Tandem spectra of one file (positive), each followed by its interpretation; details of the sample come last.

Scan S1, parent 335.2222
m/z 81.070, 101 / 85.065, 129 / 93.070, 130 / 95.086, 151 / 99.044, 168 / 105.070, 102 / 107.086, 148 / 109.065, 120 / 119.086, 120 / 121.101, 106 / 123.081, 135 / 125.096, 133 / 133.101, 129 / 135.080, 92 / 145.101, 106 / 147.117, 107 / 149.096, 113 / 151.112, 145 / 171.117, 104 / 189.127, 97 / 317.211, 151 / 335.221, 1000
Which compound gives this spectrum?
Composition C20H31O4+; not identified further. (p = 1.00). It comes off at 4.3 min.
Peaks:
- m/z 81.070 C6H9+
- m/z 85.065 C5H9O+
- m/z 93.070 C7H9+
- m/z 95.086 C7H11+
- m/z 99.044 C5H7O2+
- m/z 105.070 C8H9+
- m/z 107.086 C8H11+
- m/z 109.065 C7H9O+
- m/z 119.086 C9H11+
- m/z 121.101 C9H13+
- m/z 123.081 C8H11O+
- m/z 125.096 C8H13O+
- m/z 133.101 C10H13+
- m/z 135.080 C9H11O+
- m/z 145.101 C11H13+
- m/z 147.117 C11H15+
- m/z 149.096 C10H13O+
- m/z 151.112 C10H15O+
- m/z 171.117 C13H15+
- m/z 189.127 C13H17O+
- m/z 317.211 C20H29O3+ (H2O lost)
- m/z 335.221 C20H31O4+ (precursor)

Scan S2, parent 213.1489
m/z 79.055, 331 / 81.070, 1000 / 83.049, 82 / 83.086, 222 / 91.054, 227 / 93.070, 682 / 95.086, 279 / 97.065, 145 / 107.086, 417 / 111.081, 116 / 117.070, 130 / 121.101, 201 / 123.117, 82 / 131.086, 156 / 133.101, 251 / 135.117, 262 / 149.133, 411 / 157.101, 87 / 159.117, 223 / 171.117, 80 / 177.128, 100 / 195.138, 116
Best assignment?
Composition C12H21O3+; not identified further. (p = 1.00). It comes off at 4.2 min.
Peaks:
- m/z 79.055 C6H7+
- m/z 81.070 C6H9+
- m/z 83.049 C5H7O+
- m/z 83.086 C6H11+
- m/z 91.054 C7H7+
- m/z 93.070 C7H9+
- m/z 95.086 C7H11+
- m/z 97.065 C6H9O+
- m/z 107.086 C8H11+
- m/z 111.081 C7H11O+
- m/z 117.070 C9H9+ (C3H12O3 lost)
- m/z 121.101 C9H13+ (C3H8O3 lost)
- m/z 123.117 C9H15+ (C3H6O3 lost)
- m/z 131.086 C10H11+ (C2H10O3 lost)
- m/z 133.101 C10H13+ (C2H8O3 lost)
- m/z 135.117 C10H15+ (C2H6O3 lost)
- m/z 149.133 C11H17+ (CH2O2 + H2O lost)
- m/z 159.117 C12H15+ (3 H2O lost)
- m/z 177.128 C12H17O+ (2 H2O lost)
- m/z 195.138 C12H19O2+ (H2O lost)

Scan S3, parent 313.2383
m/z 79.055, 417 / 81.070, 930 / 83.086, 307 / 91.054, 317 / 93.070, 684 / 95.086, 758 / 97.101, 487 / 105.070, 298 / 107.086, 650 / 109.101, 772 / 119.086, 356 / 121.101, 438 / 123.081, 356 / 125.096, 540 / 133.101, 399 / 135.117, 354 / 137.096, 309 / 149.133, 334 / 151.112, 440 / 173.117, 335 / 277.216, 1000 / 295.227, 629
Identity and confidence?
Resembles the [M+H]+ spectrum of FA 18:2;O (m/z 297.2424); the precursor differs by +O. So [M+H]+ of C18H32O4. The formula is firmer than the structure. It comes off at 4.2 min.
Peaks:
- m/z 79.055 C6H7+
- m/z 81.070 C6H9+
- m/z 83.086 C6H11+
- m/z 91.054 C7H7+
- m/z 93.070 C7H9+
- m/z 95.086 C7H11+
- m/z 97.101 C7H13+
- m/z 105.070 C8H9+
- m/z 107.086 C8H11+
- m/z 109.101 C8H13+
- m/z 119.086 C9H11+
- m/z 121.101 C9H13+
- m/z 123.081 C8H11O+
- m/z 125.096 C8H13O+
- m/z 133.101 C10H13+
- m/z 135.117 C10H15+
- m/z 137.096 C9H13O+
- m/z 149.133 C11H17+
- m/z 151.112 C10H15O+
- m/z 277.216 C18H29O2+ (2 H2O lost)
- m/z 295.227 C18H31O3+ (H2O lost)

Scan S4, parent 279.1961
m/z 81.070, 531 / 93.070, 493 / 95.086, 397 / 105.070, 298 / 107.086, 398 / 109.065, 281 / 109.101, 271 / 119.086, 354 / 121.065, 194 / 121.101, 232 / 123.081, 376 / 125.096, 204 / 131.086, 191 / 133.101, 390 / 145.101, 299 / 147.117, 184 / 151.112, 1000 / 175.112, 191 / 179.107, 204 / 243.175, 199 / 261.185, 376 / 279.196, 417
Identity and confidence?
Composition C17H27O3+; not identified further. (p = 1.00). It comes off at 4.3 min.
Peaks:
- m/z 81.070 C6H9+
- m/z 93.070 C7H9+
- m/z 95.086 C7H11+
- m/z 105.070 C8H9+
- m/z 107.086 C8H11+
- m/z 109.065 C7H9O+
- m/z 109.101 C8H13+
- m/z 119.086 C9H11+
- m/z 121.065 C8H9O+
- m/z 121.101 C9H13+
- m/z 123.081 C8H11O+
- m/z 125.096 C8H13O+
- m/z 131.086 C10H11+
- m/z 133.101 C10H13+
- m/z 145.101 C11H13+
- m/z 147.117 C11H15+
- m/z 151.112 C10H15O+
- m/z 175.112 C12H15O+
- m/z 179.107 C11H15O2+
- m/z 243.175 C17H23O+ (2 H2O lost)
- m/z 261.185 C17H25O2+ (H2O lost)
- m/z 279.196 C17H27O3+ (precursor)

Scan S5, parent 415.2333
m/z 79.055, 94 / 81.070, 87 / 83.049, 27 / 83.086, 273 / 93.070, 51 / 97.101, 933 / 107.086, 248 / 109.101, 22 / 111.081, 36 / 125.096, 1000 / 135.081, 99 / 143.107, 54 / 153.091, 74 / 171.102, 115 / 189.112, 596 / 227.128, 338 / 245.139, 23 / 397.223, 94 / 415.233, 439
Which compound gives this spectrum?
Composition C21H35O8+; not identified further. (p = 0.94). It comes off at 4.3 min.
Peaks:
- m/z 79.055 C6H7+
- m/z 81.070 C6H9+
- m/z 83.086 C6H11+
- m/z 93.070 C7H9+
- m/z 97.101 C7H13+
- m/z 107.086 C8H11+
- m/z 125.096 C8H13O+
- m/z 135.081 C9H11O+
- m/z 143.107 C8H15O2+
- m/z 153.091 C9H13O2+
- m/z 171.102 C9H15O3+
- m/z 189.112 C9H17O4+
- m/z 227.128 C12H19O4+
- m/z 397.223 C21H33O7+ (H2O lost)
- m/z 415.233 C21H35O8+ (precursor)

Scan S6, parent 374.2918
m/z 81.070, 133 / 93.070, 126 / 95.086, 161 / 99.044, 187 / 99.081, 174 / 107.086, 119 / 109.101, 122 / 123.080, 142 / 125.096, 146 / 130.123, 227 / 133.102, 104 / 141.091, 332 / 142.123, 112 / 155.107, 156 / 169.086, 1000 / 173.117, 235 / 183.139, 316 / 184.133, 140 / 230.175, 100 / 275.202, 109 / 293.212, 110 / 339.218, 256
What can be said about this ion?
Ion formula probably C20H40NO5+. (p = 0.72). It comes off at 4.3 min.
Peaks:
- m/z 81.070 C6H9+
- m/z 93.070 C7H9+
- m/z 95.086 C7H11+
- m/z 99.044 C5H7O2+
- m/z 99.081 C6H11O+
- m/z 107.086 C8H11+
- m/z 109.101 C8H13+
- m/z 123.080 C8H11O+
- m/z 125.096 C8H13O+
- m/z 130.123 C7H16NO+
- m/z 133.102 C10H13+
- m/z 141.091 C8H13O2+
- m/z 142.123 C8H16NO+
- m/z 155.107 C9H15O2+
- m/z 169.086 C9H13O3+
- m/z 173.117 C9H17O3+
- m/z 183.139 C11H19O2+
- m/z 184.133 C10H18NO2+
- m/z 230.175 C12H24NO3+
- m/z 275.202 C18H27O2+ (C2H13NO3 lost)
- m/z 293.212 C18H29O3+ (C2H11NO2 lost)

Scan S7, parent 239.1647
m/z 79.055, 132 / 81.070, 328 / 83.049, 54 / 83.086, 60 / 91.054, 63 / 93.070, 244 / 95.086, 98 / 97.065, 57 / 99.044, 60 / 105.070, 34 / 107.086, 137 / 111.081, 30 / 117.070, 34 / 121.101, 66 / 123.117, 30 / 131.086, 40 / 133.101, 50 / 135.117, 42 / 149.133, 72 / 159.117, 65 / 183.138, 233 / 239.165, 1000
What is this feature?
Composition C14H23O3+; not identified further. (p = 1.00). It comes off at 4.2 min.
Peaks:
- m/z 79.055 C6H7+
- m/z 81.070 C6H9+
- m/z 83.049 C5H7O+
- m/z 83.086 C6H11+
- m/z 91.054 C7H7+
- m/z 93.070 C7H9+
- m/z 95.086 C7H11+
- m/z 97.065 C6H9O+
- m/z 99.044 C5H7O2+
- m/z 105.070 C8H9+
- m/z 107.086 C8H11+
- m/z 111.081 C7H11O+
- m/z 117.070 C9H9+
- m/z 121.101 C9H13+
- m/z 123.117 C9H15+
- m/z 131.086 C10H11+
- m/z 133.101 C10H13+
- m/z 135.117 C10H15+
- m/z 149.133 C11H17+ (C3H6O3 lost)
- m/z 159.117 C12H15+ (C2H8O3 lost)
- m/z 183.138 C11H19O2+ (C3H4O lost)
- m/z 239.165 C14H23O3+ (precursor)

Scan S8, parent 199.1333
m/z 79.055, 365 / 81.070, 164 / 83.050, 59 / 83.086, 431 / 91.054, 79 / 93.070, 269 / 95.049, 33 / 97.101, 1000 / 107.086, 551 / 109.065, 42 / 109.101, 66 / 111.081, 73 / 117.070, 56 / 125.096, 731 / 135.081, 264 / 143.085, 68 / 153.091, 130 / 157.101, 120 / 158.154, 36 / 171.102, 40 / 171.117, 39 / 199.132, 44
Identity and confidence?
Composition C11H19O3+; not identified further. (p = 1.00). It comes off at 4.3 min.
Peaks:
- m/z 79.055 C6H7+
- m/z 81.070 C6H9+
- m/z 83.050 C5H7O+
- m/z 83.086 C6H11+
- m/z 91.054 C7H7+
- m/z 93.070 C7H9+
- m/z 97.101 C7H13+
- m/z 107.086 C8H11+ (C3H8O3 lost)
- m/z 109.065 C7H9O+ (C4H10O2 lost)
- m/z 109.101 C8H13+ (C3H6O3 lost)
- m/z 111.081 C7H11O+ (C4H8O2 lost)
- m/z 117.070 C9H9+ (C2H10O3 lost)
- m/z 125.096 C8H13O+ (C3H6O2 lost)
- m/z 135.081 C9H11O+ (C2H8O2 lost)
- m/z 153.091 C9H13O2+ (C2H6O lost)
- m/z 171.102 C9H15O3+ (C2H4 lost)
- m/z 199.132 C11H19O3+ (precursor)

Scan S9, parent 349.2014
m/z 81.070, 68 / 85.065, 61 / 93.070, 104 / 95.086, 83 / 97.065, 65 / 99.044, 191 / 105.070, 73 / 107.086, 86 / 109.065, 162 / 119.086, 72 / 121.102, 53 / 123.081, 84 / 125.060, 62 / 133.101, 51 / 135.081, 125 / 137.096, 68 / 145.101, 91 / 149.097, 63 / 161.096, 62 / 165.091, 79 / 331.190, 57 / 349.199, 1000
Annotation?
Composition C20H29O5+; not identified further. Possibly formed in the source. (p = 0.92). It comes off at 4.2 min.
Peaks:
- m/z 81.070 C6H9+
- m/z 85.065 C5H9O+
- m/z 93.070 C7H9+
- m/z 95.086 C7H11+
- m/z 97.065 C6H9O+
- m/z 99.044 C5H7O2+
- m/z 105.070 C8H9+
- m/z 107.086 C8H11+
- m/z 109.065 C7H9O+
- m/z 119.086 C9H11+
- m/z 121.102 C9H13+
- m/z 123.081 C8H11O+
- m/z 125.060 C7H9O2+
- m/z 133.101 C10H13+
- m/z 135.081 C9H11O+
- m/z 137.096 C9H13O+
- m/z 145.101 C11H13+
- m/z 149.097 C10H13O+
- m/z 161.096 C11H13O+
- m/z 165.091 C10H13O2+
- m/z 331.190 C20H27O4+ (H2O lost)
- m/z 349.199 C20H29O5+ (precursor)

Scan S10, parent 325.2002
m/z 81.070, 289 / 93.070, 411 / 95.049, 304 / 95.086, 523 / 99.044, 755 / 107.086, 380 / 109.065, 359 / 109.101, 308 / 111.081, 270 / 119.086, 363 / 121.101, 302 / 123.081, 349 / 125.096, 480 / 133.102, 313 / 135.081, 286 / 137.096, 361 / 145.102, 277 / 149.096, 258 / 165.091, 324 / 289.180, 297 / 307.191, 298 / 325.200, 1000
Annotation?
C18H29O5+; most likely C18H28O5 as [M+H]+. No structure assigned. (p = 0.86). It comes off at 4.2 min.
Peaks:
- m/z 81.070 C6H9+
- m/z 93.070 C7H9+
- m/z 95.049 C6H7O+
- m/z 95.086 C7H11+
- m/z 99.044 C5H7O2+
- m/z 107.086 C8H11+
- m/z 109.065 C7H9O+
- m/z 109.101 C8H13+
- m/z 111.081 C7H11O+
- m/z 119.086 C9H11+
- m/z 121.101 C9H13+
- m/z 123.081 C8H11O+
- m/z 125.096 C8H13O+
- m/z 133.102 C10H13+
- m/z 135.081 C9H11O+
- m/z 137.096 C9H13O+
- m/z 145.102 C11H13+
- m/z 149.096 C10H13O+
- m/z 165.091 C10H13O2+
- m/z 289.180 C18H25O3+ (2 H2O lost)
- m/z 307.191 C18H27O4+ (H2O lost)
- m/z 325.200 C18H29O5+ (precursor)
Ranked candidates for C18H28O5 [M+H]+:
- Hymeglusin, CC(=CC(=O)O)C=C(C)CC(C)CCCCC1OC(=O)C1CO: 0.09
- CC12CC3OCCCC3OC1CC1OC3CCCOC3CC1O2: 0.05
- other: 0.86

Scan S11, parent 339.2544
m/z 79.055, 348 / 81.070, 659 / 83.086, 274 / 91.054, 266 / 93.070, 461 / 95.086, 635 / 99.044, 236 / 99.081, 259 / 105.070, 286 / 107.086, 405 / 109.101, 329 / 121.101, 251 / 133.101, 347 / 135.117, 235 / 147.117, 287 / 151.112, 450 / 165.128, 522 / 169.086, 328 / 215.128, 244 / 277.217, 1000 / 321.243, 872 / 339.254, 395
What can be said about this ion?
C20H35O4+; most likely C20H34O4 as [M+H]+. No structure assigned. (p = 0.94). It comes off at 4.2 min.
Peaks:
- m/z 79.055 C6H7+
- m/z 81.070 C6H9+
- m/z 83.086 C6H11+
- m/z 91.054 C7H7+
- m/z 93.070 C7H9+
- m/z 95.086 C7H11+
- m/z 99.044 C5H7O2+
- m/z 99.081 C6H11O+
- m/z 105.070 C8H9+
- m/z 107.086 C8H11+
- m/z 109.101 C8H13+
- m/z 121.101 C9H13+
- m/z 133.101 C10H13+
- m/z 135.117 C10H15+
- m/z 147.117 C11H15+
- m/z 151.112 C10H15O+
- m/z 165.128 C11H17O+
- m/z 169.086 C9H13O3+
- m/z 215.128 C11H19O4+
- m/z 277.217 C18H29O2+ (C2H6O2 lost)
- m/z 321.243 C20H33O3+ (H2O lost)
- m/z 339.254 C20H35O4+ (precursor)

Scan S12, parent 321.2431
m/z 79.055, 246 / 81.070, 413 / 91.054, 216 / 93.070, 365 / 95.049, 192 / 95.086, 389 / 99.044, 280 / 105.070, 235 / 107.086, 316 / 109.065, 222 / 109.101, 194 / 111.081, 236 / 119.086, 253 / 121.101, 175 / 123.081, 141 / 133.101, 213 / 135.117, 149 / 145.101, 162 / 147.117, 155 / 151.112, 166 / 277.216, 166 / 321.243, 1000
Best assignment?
Composition C20H33O3+; not identified further. (p = 1.00). It comes off at 4.2 min.
Peaks:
- m/z 79.055 C6H7+
- m/z 81.070 C6H9+
- m/z 91.054 C7H7+
- m/z 93.070 C7H9+
- m/z 95.049 C6H7O+
- m/z 95.086 C7H11+
- m/z 99.044 C5H7O2+
- m/z 105.070 C8H9+
- m/z 107.086 C8H11+
- m/z 109.065 C7H9O+
- m/z 109.101 C8H13+
- m/z 111.081 C7H11O+
- m/z 119.086 C9H11+
- m/z 121.101 C9H13+
- m/z 123.081 C8H11O+
- m/z 133.101 C10H13+
- m/z 135.117 C10H15+
- m/z 145.101 C11H13+
- m/z 147.117 C11H15+
- m/z 151.112 C10H15O+
- m/z 277.216 C18H29O2+ (C2H4O lost)
- m/z 321.243 C20H33O3+ (precursor)

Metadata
Species named by the depositors: Homo sapiens
MS platform: Q Exactive
Preparation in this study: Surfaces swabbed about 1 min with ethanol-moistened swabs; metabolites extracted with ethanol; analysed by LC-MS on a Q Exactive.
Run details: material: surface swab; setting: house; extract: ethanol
Dataset: Homechem LCMS data
Repository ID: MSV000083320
